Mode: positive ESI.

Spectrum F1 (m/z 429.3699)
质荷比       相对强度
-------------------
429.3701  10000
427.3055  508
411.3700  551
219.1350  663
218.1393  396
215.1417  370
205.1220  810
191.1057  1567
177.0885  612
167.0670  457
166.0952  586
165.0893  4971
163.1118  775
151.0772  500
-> Ion formula C29H49O2+; adduct and structure open. Confidence 0.98. Retention 771 s.
Peak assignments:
- 429.3701 = C29H49O2+ (precursor)
- 215.1417 = C15H19O+
- 205.1220 = C13H17O2+
- 191.1057 = C12H15O2+
- 165.0893 = C10H13O2+
- 163.1118 = C11H15O+

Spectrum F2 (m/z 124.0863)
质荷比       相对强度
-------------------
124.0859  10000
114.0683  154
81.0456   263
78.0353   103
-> C6H10N3+; most likely C6H9N3 as [M+H]+. No structure assigned. Confidence 0.98. Retention 744 s.
Peak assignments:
- 124.0859 = C6H10N3+ (precursor)
- 81.0456 = C4H5N2+ loss of C2H5N
Structure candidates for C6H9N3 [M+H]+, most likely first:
- Ampyzine, CN(C)c1cnccn1 (24%)
- 3-(1H-imidazol-2-yl)prop-1-en-2-amine, C=C(N)Cc1ncc[nH]1 (5%)
- N,N-dimethylpyrimidin-2-amine, CN(C)c1ncccn1 (3%)
- something else (68%)

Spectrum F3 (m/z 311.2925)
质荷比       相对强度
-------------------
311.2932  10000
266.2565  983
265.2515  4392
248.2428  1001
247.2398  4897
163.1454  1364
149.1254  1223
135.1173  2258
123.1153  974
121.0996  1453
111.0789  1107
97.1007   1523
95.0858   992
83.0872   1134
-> C20H39O2+; most likely C20H38O2 as [M+H]+. No structure assigned. Confidence 0.95. Retention 734 s.
Peak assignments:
- 311.2932 = C20H39O2+ (precursor)
- 265.2515 = C18H33O+ loss of C2H6O
- 247.2398 = C18H31+ loss of C2H8O2
- 135.1173 = C10H15+ loss of C10H24O2
- 123.1153 = C9H15+ loss of C11H24O2
- 121.0996 = C9H13+ loss of C11H26O2
- 111.0789 = C7H11O+
- 97.1007 = C7H13+
- 95.0858 = C7H11+

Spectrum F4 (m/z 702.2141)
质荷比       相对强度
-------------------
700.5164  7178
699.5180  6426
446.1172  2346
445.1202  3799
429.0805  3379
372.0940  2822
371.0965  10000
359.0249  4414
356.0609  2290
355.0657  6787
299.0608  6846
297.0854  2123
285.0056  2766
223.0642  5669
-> No confident match or formula. Retention 726 s.

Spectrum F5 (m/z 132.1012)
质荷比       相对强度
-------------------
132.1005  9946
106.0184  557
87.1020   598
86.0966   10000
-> C6H14NO2+; most likely C6H13NO2 as [M+H]+. No structure assigned. Confidence 0.93. Retention 705 s.
Peak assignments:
- 132.1005 = C6H14NO2+ (precursor)
- 86.0966 = C5H12N+ loss of CH2O2
Structure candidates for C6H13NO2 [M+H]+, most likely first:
- Leucine, CC(C)CC(N)C(=O)O (30%)
- something else (70%)

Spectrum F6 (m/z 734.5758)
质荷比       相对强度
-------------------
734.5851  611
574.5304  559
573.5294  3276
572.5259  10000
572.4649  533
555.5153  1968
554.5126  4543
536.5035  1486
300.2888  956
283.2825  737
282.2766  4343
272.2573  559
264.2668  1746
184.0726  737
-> C40H80NO10+; most likely C40H79NO10 as [M+H]+. No structure assigned. Confidence 0.99. Retention 704 s.
Peak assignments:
- 572.5259 = C34H70NO5+ loss of C6H10O5
- 554.5126 = C34H68NO4+ loss of C6H12O6
- 536.5035 = C34H66NO3+ loss of C6H14O7
- 300.2888 = C18H38NO2+
- 282.2766 = C18H36NO+
- 272.2573 = C16H34NO2+
- 264.2668 = C18H34N+

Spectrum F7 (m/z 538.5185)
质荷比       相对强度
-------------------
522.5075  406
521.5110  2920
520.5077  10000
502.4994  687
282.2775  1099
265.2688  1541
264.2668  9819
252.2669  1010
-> Lipid: Cer 18:1;O2/16:0 (C34H67NO3, [M+H]+). Double-bond positions are not determined. Retention 826 s.
Peak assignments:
- 520.5077 = C34H66NO2+ loss of H2O
- 502.4994 = C34H64NO+ loss of 2 H2O
- 282.2775 = C18H36NO+
- 264.2668 = C18H34N+
- 252.2669 = C17H34N+

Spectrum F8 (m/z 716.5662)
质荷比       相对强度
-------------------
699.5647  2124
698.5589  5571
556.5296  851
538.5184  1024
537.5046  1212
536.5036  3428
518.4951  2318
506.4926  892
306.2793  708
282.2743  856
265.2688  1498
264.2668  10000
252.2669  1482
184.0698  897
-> C40H77NO9, [M+H]+: HexCer 34:1;O3 or an isomer (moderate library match). Retention 734 s.
Peak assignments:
- 506.4926 = C33H64NO2+
- 264.2668 = C18H34N+

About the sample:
Organism: Mus musculus
Mass spectrometer: maXis
Preparation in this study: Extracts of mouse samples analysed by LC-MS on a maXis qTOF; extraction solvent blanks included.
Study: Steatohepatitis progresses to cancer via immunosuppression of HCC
Tags: HCC, NAFLD, NASH
